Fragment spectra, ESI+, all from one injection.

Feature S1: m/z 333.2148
129.1027 (1000)(C6H13N2O+) 84.0816 (230)(C5H10N+) 147.0768 (161)(C5H11N2O3+ (C9H18N2O2 lost)) 145.0975 (139)(C6H13N2O2+ (C8H16N2O3 lost)) 186.1242 (137)(C8H16N3O2+ (C6H13NO3 lost)) 143.1183 (136)(C7H15N2O+ (C7H14N2O4 lost)) 86.0972 (127)(C5H12N+) 128.0711 (119)(C6H10NO2+) 163.1081 (110)(C6H15N2O3+ (C8H14N2O2 lost)) 72.0816 (106)(C4H10N+) 159.0769 (98)(C6H11N2O3+ (C8H18N2O2 lost)) 216.1347 (88)(C9H18N3O3+ (C5H11NO2 lost)) 333.2149 (85)(C14H29N4O5+ precursor) 141.0662 (77)(C6H9N2O2+ (C8H20N2O3 lost)) 187.0719 (75)(C7H11N2O4+ (C7H18N2O lost)) 130.0503 (64)(C5H8NO3+) 70.0660 (46)(C4H8N+) 84.0452 (43)(C4H6NO+) 147.1132 (41)(C6H15N2O2+ (C8H14N2O3 lost)) 102.0556 (41)(C4H8NO2+) 173.1290 (40) 169.0975 (39) 159.1130 (34) 100.0764 (34) 171.1132 (32) 189.0876 (30) 130.0868 (30) 133.0611 (29) 141.1026 (26) 234.1453 (26) 60.0454 (26) 82.0659 (25) 127.0871 (24) 139.0869 (23) 198.1246 (22) 124.0400 (22)
Likely formula C14H28N4O5 ([M+H]+, ion C14H29N4O5+). RT = 42 s

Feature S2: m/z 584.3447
70.0660 (1000)(C4H8N+) 129.1027 (819)(C6H13N2O+) 244.1660 (711)(C11H22N3O3+) 414.2355 (551)(C18H32N5O6+ (C8H14N2O2 lost)) 86.0608 (490)(C4H8NO+) 84.0816 (441)(C5H10N+) 171.0769 (325)(C7H11N2O3+) 147.1132 (303)(C6H15N2O2+) 86.0972 (301)(C5H12N+) 143.1184 (294)(C7H15N2O+) 226.1556 (291)(C11H20N3O2+) 127.0870 (273)(C6H11N2O+) 301.1878 (240)(C13H25N4O4+) 155.0819 (180)(C7H11N2O2+) 584.3440 (171)(C26H46N7O8+ precursor) 143.0817 (164)(C6H11N2O2+) 130.1067 (135) 130.0866 (111)(C6H12NO2+) 187.1083 (93)(C8H15N2O3+) 101.1079 (59)(C5H13N2+) 116.0712 (58)(C5H10NO2+) 286.1403 (54)(C12H20N3O5+) 72.0816 (52)(C4H10N+) 84.0452 (52)(C4H6NO+) 110.0720 (50)(C5H8N3+) 71.0695 (46) 215.1396 (46)(C10H19N2O3+) 171.1135 (45)(C8H15N2O2+) 244.1286 (44) 68.0503 (40) 129.0661 (40) 102.0557 (38) 283.1782 (36) 268.1314 (36) 209.1288 (34) 341.1802 (33)
Likely formula C26H45N7O8 ([M+H]+, ion C26H46N7O8+). RT = 70 s

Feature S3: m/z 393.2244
189.0875 (1000)(C7H13N2O4+) 309.1815 (892)(C16H25N2O4+ (CH8O4 lost)) 86.0608 (406)(C4H8NO+) 72.0816 (336)(C4H10N+) 150.0917 (308)(C9H12NO+) 357.2028 (213)(C17H29N2O6+ (2 H2O lost)) 216.1236 (209)(C10H18NO4+ (C7H15NO4 lost)) 339.1922 (189)(C17H27N2O5+ (3 H2O lost)) 120.0813 (178)(C8H10N+) 210.1130 (171)(C11H16NO3+ (C6H17NO5 lost)) 129.1027 (140)(C6H13N2O+) 231.1708 (135)(C11H23N2O3+ (C6H10O5 lost)) 177.1027 (134)(C10H13N2O+) 182.1181 (122)(C10H16NO2+) 375.2137 (98)(C17H31N2O7+ (H2O lost)) 70.0660 (87)(C4H8N+) 84.0816 (76)(C5H10N+) 198.1131 (76)(C10H16NO3+ (C7H17NO5 lost)) 180.1024 (69)(C10H14NO2+) 86.0972 (56)(C5H12N+) 164.1074 (56)(C10H14NO+) 263.1757 (48)(C15H23N2O2+ (C2H10O6 lost)) 159.0896 (35) 321.1818 (33) 154.0867 (33) 291.1709 (32) 132.1023 (30) 69.0344 (29) 258.1340 (25) 311.1970 (25) 110.0720 (24) 212.1283 (22) 240.1227 (21) 114.0919 (20) 85.0293 (20)
Level 4: C17H32N2O8 | [M+H]+. RT = 86 s

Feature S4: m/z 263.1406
70.0660 (1000)(C4H8N+ (C10H11NO3 lost)) 86.0972 (165)(C5H12N+ (C9H7NO3 lost)) 263.1396 (158)(C14H19N2O3+ precursor) 104.0535 (117) 157.1339 (80) 56.0504 (50)(C3H6N+) 244.1660 (34)
Composition C14H19N2O3+; not identified further. Likely class: Carboxylic acids and derivatives. May be an in-source fragment. RT = 93 s

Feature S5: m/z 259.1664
84.0816 (1000)(C5H10N+ (C7H13NO4 lost)) 129.1027 (593)(C6H13N2O+ (C6H10O3 lost)) 259.1658 (561)(C12H23N2O4+ precursor) 130.0867 (298)(C6H12NO2+ (C6H11NO2 lost)) 57.0708 (192) 85.0656 (155)(C5H9O+ (C7H14N2O3 lost)) 120.0813 (152) 147.1132 (133)(C6H15N2O2+ (C6H8O2 lost)) 86.0972 (64)(C5H12N+ (C7H11NO4 lost)) 101.1080 (60)(C5H13N2+ (C7H10O4 lost)) 152.9522 (57) 241.1555 (44)(C12H21N2O3+ (H2O lost)) 231.1144 (40) 84.0452 (37)(C4H6NO+ (C8H17NO3 lost)) 195.1509 (34) 102.0921 (30)(C5H12NO+ (C7H11NO3 lost)) 162.9741 (28) 180.9452 (28) 178.9465 (23) 70.0660 (23)(C4H8N+ (C8H15NO4 lost)) 196.1338 (22)(C11H18NO2+ (CH5NO2 lost)) 198.9562 (21) 182.9447 (21) 150.9512 (20)
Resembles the [M+H]+ spectrum of a known compound (CCCC=CC(=O)NC(CCCCN)C(=O)O, m/z 243.1703); the precursor differs by +O. (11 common, 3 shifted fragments) Likely C12H22N2O4, observed as [M+H]+. The formula is firmer than the structure. RT = 140 s

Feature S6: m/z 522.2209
318.1302 (1000)(C12H20N3O7+) 86.0608 (951)(C4H8NO+) 171.0768 (463)(C7H11N2O3+) 143.0820 (330)(C6H11N2O2+) 120.0814 (189)(C8H10N+) 205.0822 (174)(C7H13N2O5+) 177.1026 (153)(C10H13N2O+) 70.0661 (139)(C4H8N+) 148.0609 (70)(C5H10NO4+) 86.0971 (65)(C5H12N+) 68.0505 (63)(C4H6N+) 189.0876 (47)(C7H13N2O4+) 84.0816 (45)(C5H10N+) 187.0716 (43)(C7H11N2O4+) 129.1027 (36) 300.1202 (30) 72.0817 (28) 170.0459 (22) 130.0506 (21)
Likely formula C23H31N5O9 ([M+H]+, ion C23H32N5O9+). RT = 164 s.
Possible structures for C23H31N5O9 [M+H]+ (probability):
NCC(=O)NC(Cc1ccccc1)C(=O)N1CC(O)CC1C(=O)NCC(=O)NC(CCC(=O)O)C(=O)O (in silico) (0.20)
something else (0.80)

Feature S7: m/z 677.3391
187.1446 (1000)(C9H19N2O2+) 72.0816 (554)(C4H10N+) 215.1396 (431)(C10H19N2O3+) 70.0660 (359)(C4H8N+) 217.0826 (224)(C8H13N2O5+) 86.0971 (223)(C5H12N+) 74.0609 (148)(C3H8NO+) 148.0607 (147)(C5H10NO4+) 247.1297 (146)(C10H19N2O5+) 187.1084 (136)(C8H15N2O3+) 101.0718 (115)(C4H9N2O+) 127.0871 (94)(C6H11N2O+) 171.0769 (81)(C7H11N2O3+) 189.0879 (79)(C7H13N2O4+) 316.1515 (73)(C13H22N3O6+) 84.0453 (62)(C4H6NO+) 431.2131 (58)(C17H35O12+) 56.0505 (56)(C3H6N+) 197.1299 (53)(C10H17N2O2+) 143.1186 (52)(C7H15N2O+) 86.0608 (52)(C4H8NO+) 130.0506 (48)(C5H8NO3+) 316.1889 (47) 84.0815 (46)(C5H10N+) 155.0818 (44)(C7H11N2O2+) 110.0718 (40)(C5H8N3+) 241.1920 (40) 102.0556 (39) 169.1335 (36) 129.1024 (36) 463.2046 (34) 85.0295 (34) 215.1050 (33) 120.0812 (32) 530.2819 (31) 252.1353 (28)
Likely formula C28H48N6O13 ([M+H]+, ion C28H49N6O13+). RT = 202 s

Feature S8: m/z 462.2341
187.1082 (1000)(C8H15N2O3+) 70.0660 (931)(C4H8N+) 120.0813 (592)(C8H10N+) 244.1297 (175)(C10H18N3O4+) 86.0972 (132)(C5H12N+) 110.0720 (60)(C5H8N3+) 155.0819 (54)(C7H11N2O2+) 129.1027 (52)(C6H13N2O+) 72.0817 (47)(C4H10N+) 84.0816 (43)(C5H10N+) 334.1764 (42)(C17H24N3O4+ (C5H8N2O2 lost)) 101.0717 (34) 84.0452 (32) 183.1497 (30) 102.0554 (23) 276.1346 (22)
Likely formula C22H31N5O6 ([M+H]+, ion C22H32N5O6+). Likely class: Polypeptides. RT = 211 s.
Possible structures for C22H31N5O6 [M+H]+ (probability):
CC(NC(=O)C1CCCN1C(=O)CNC(=O)C(C)NC(=O)C(N)Cc1ccccc1)C(=O)O (in silico) (0.14)
CC(N)C(=O)NC(Cc1ccccc1)C(=O)NCC(=O)N1CCCC1C(=O)NC(C)C(=O)O (in silico) (0.07)
something else (0.79)

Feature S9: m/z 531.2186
70.0660 (1000)(C4H8N+) 159.0921 (683)(C10H11N2+) 303.0981 (346)(C15H15N2O5+) 294.1241 (236)(C17H16N3O2+) 125.0714 (198)(C6H9N2O+) 184.1085 (173)(C8H14N3O2+) 195.0769 (160)(C9H11N2O3+) 130.0656 (138)(C9H8N+) 244.1297 (138)(C10H18N3O4+) 144.0811 (116)(C10H10N+) 320.1247 (109)(C15H18N3O5+) 212.1035 (108)(C9H14N3O3+) 256.1450 (99)(C15H18N3O+) 132.0812 (99)(C9H10N+) 284.1398 (96)(C16H18N3O2+) 398.1830 (90) 170.0604 (86)(C11H8NO+) 381.1572 (63)(C20H21N4O4+ (C4H10N2O4 lost)) 86.0972 (61)(C5H12N+) 417.1769 (61)(C20H25N4O6+ (C4H6N2O2 lost)) 339.1460 (57) 266.1291 (52)(C16H16N3O+) 234.0880 (49)(C11H12N3O3+) 87.0560 (47)(C3H7N2O+) 322.1186 (46) 147.0768 (45)(C5H11N2O3+) 188.0710 (41)(C11H10NO2+) 167.0820 (40)(C8H11N2O2+) 194.0927 (37) 152.0820 (33) 252.0980 (31) 196.0608 (31) 127.0870 (29) 185.0926 (28) 251.1141 (26) 155.0818 (25)
Likely formula C24H30N6O8 ([M+H]+, ion C24H31N6O8+). Likely class: Polypeptides. RT = 225 s.
Possible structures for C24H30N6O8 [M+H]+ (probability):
NC(=O)CC(N)C(=O)N1CCCC1C(=O)NC(Cc1c[nH]c2ccccc12)C(=O)NC(CC(=O)O)C(=O)O (in silico) (0.22)
something else (0.78)

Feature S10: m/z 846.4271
70.0660 (1000)(C4H8N+) 72.0816 (533)(C4H10N+) 136.0762 (419)(C8H10NO+) 233.1293 (385)(C13H17N2O2+) 169.1339 (369)(C9H17N2O+) 261.1245 (290)(C14H17N2O3+) 116.0709 (283)(C5H10NO2+) 227.1038 (265) 197.1285 (261)(C10H17N2O2+) 326.1725 (151) 129.1028 (150)(C6H13N2O+) 86.0973 (139)(C5H12N+) 229.1562 (135)(C11H21N2O3+) 86.0609 (114)(C4H8NO+) 489.2361 (97) 84.0815 (78)(C5H10N+) 127.0871 (69)(C6H11N2O+) 604.2964 (68) 171.0768 (63)(C7H11N2O3+) 110.0723 (56)(C5H8N3+) 303.7843 (49) 101.0716 (49)(C4H9N2O+) 161.8649 (49) 217.0799 (47) 187.1077 (46)(C8H15N2O3+) 83.0526 (38)
Likely formula C40H59N7O13 ([M+H]+, ion C40H60N7O13+). RT = 237 s

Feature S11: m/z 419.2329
217.1375 (1000)(C10H21N2OS+) 172.1158 (485)(C9H18NS+) 86.0972 (353)(C5H12N+) 104.0535 (303)(C4H10NS+) 245.1323 (237)(C11H21N2O2S+ (C7H14N2O3 lost)) 70.0660 (214)(C4H8N+) 175.1080 (106)(C7H15N2O3+) 129.1026 (102)(C6H13N2O+) 56.0505 (84)(C3H6N+) 155.0819 (82)(C7H11N2O2+) 72.0817 (75)(C4H10N+) 127.0871 (63)(C6H11N2O+) 143.1183 (44)(C7H15N2O+) 118.0868 (44)(C5H12NO2+) 288.1921 (38) 120.0812 (36) 302.1537 (34) 169.1342 (34) 71.0864 (33) 171.1131 (30) 61.0114 (26) 84.0816 (25) 298.1771 (24)
Likely formula C18H34N4O5S ([M+H]+, ion C18H35N4O5S+). RT = 245 s.
Possible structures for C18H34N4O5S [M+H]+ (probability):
CSCCC(N)C(=O)NC(CC(C)C)C(=O)NCC(=O)NC(C(=O)O)C(C)C (in silico) (0.07)
CCC(C)C(NC(=O)C(N)CCSC)C(=O)NCC(=O)NC(C(=O)O)C(C)C (in silico) (0.05)
something else (0.88)

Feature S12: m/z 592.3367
229.1552 (1000)(C11H21N2O3+) 70.0660 (863)(C4H8N+) 237.1239 (427)(C12H17N2O3+) 265.1187 (208)(C13H17N2O4+) 72.0817 (96)(C4H10N+) 86.0972 (88)(C5H12N+) 136.0761 (79)(C8H10NO+) 183.1494 (45)(C10H19N2O+) 101.0718 (40) 227.1035 (36) 328.2223 (32) 344.1820 (32) 110.0718 (31) 120.0818 (30) 199.1080 (27) 84.0816 (26) 84.0454 (22)
Likely formula C29H45N5O8 ([M+H]+, ion C29H46N5O8+). RT = 287 s

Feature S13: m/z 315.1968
187.1123 (1000)(C13H15O+ (C7H12O2 lost)) 315.1964 (533)(C20H27O3+ precursor) 70.0660 (104) 269.1911 (84)(C19H25O+ (CH2O2 lost)) 199.1121 (70)(C14H15O+ (C6H12O2 lost)) 227.1439 (64)(C16H19O+ (C4H8O2 lost)) 213.1283 (41)(C15H17O+ (C5H10O2 lost)) 171.0811 (35)(C12H11O+ (C8H16O2 lost)) 157.0654 (25) 145.0650 (24)(C10H9O+ (C10H18O2 lost)) 159.1968 (22) 147.0811 (22)(C10H11O+ (C10H16O2 lost)) 57.0707 (21) 121.0856 (20) 86.0972 (20)
Level 2: 1,4a-dimethyl-9-oxo-7-propan-2-yl-3,4,10,10a-tetrahydro-2H-phenanthrene-1-carboxylic acid | C20H26O3 | [M+H]+ | CC(C)c1ccc2c(c1)C(=O)CC1C(C)(C(=O)O)CCCC21C. RT = 655 s

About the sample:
Mass spectrometer: Q Exactive
Preparation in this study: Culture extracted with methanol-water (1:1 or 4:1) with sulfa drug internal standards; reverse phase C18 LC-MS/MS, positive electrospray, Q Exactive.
Treatment: chemical mixture added
Extract: methanol-water 1:1
Time: 6 h
Method: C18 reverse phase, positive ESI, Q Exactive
Run type: medium control
Study: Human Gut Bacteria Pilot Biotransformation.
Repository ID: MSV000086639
